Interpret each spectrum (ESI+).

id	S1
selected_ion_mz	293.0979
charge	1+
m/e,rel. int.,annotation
160.0603,1000,C6H10NO4+ from *CCN(CC(=O)O)CC(=O)O
132.0656,623,C5H10NO3+ (C5H7NO5 lost)
58.0655,252,
161.0639,104,
293.0976,98,C10H17N2O8+ (precursor)
114.0563,70,
88.0401,60,C3H6NO2+
86.0608,51,C4H8NO+
221.0836,49,
[M+H]+, C10H16N2O8, O=C(O)CN(CCN(CC(=O)O)CC(=O)O)CC(=O)O, EDTA [level 2]. (Carboxylic acids and derivatives). Retention 204 s.

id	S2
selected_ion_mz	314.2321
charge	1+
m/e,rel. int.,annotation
85.0284,1000,C4H5O2+
314.2313,403,C17H32NO4+ (precursor)
255.1585,144,C14H23O4+ (C3H9N lost)
60.0811,88,C3H10N+
268.0970,77,
86.0319,70,
255.1167,62,
286.1123,54,
153.1293,52,
69.0706,48,C5H9+
Fragments are those of a acylcarnitine. Mass fits CAR 10:1, C17H31NO4, as [M+H]+. Retention 209 s.

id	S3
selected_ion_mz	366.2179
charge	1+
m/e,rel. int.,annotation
366.2171,1000,C22H28N3O2+ (precursor)
250.0968,364,C15H12N3O+ (C7H16O lost)
348.2061,235,C22H26N3O+ (H2O lost)
126.1278,188,C8H16N+
195.0916,138,C13H11N2+ (C9H17NO2 lost)
251.1049,88,C15H13N3O+•
349.2098,80,
109.1021,31,C8H13+
264.9911,29,
212.1218,25,
67.0550,25,C5H7+
250.0731,20,
Ion formula probably C22H28N3O2+. Retention 209 s.

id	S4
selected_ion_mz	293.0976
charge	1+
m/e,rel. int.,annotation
160.0603,1000,C6H10NO4+ from *CCN(CC(=O)O)CC(=O)O
132.0656,678,C5H10NO3+ (C5H7NO5 lost)
293.0967,103,C10H17N2O8+ (precursor)
114.0562,86,
161.0660,70,
136.0093,49,
[M+H]+ of EDTA (C10H16N2O8); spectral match. O=C(O)CN(CCN(CC(=O)O)CC(=O)O)CC(=O)O. Belongs to Carboxylic acids and derivatives. Retention 215 s.

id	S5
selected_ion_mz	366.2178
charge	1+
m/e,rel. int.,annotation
366.2173,1000,C22H28N3O2+ (precursor)
212.1182,649,C13H14N3+ (C9H14O2 lost)
348.2061,172,C22H26N3O+ (H2O lost)
134.0600,154,C8H8NO+
213.1217,102,
119.0617,83,
94.0659,65,C6H8N+
250.1366,59,
349.2151,56,
343.8844,52,
324.0051,29,
Likely formula C22H27N3O2 ([M+H]+, ion C22H28N3O2+). Class: Benzene and substituted derivatives. Retention 231 s.

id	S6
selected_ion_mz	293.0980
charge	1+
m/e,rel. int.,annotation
160.0603,1000,C6H10NO4+ from *CCN(CC(=O)O)CC(=O)O
132.0656,645,C5H10NO3+ (C5H7NO5 lost)
293.1019,115,
161.0645,44,
Level 2: EDTA | C10H16N2O8 | [M+H]+ | O=C(O)CN(CCN(CC(=O)O)CC(=O)O)CC(=O)O. Class: Carboxylic acids and derivatives. Retention 249 s.

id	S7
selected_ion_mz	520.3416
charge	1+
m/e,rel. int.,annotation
184.0734,1000,C5H15NO4P+
104.1070,275,C5H14NO+
86.0964,123,C5H12N+
Level 3: LPC 18:2 | C26H50NO7P | [M+H]+. The chain is known only by its carbons and double bonds. Retention 253 s.

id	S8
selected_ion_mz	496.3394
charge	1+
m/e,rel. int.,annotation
184.0735,1000,C5H15NO4P+
104.1070,944,C5H14NO+
86.0973,187,C5H12N+
125.0007,46,C2H6O4P+
181.0282,44,
142.9403,42,
LPC 16:0, C24H50NO7P, [M+H]+; lysophosphatidylcholine by its class-specific fragments. Retention 254 s.

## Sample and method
Species: Homo sapiens
Instrument: Q Exactive
Preparation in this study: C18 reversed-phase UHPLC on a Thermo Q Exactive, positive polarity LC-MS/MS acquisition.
Material: blood plasma
Method: C18 RP-UHPLC, positive mode, Q Exactive
Data set: ONR HumanStudy
Accession: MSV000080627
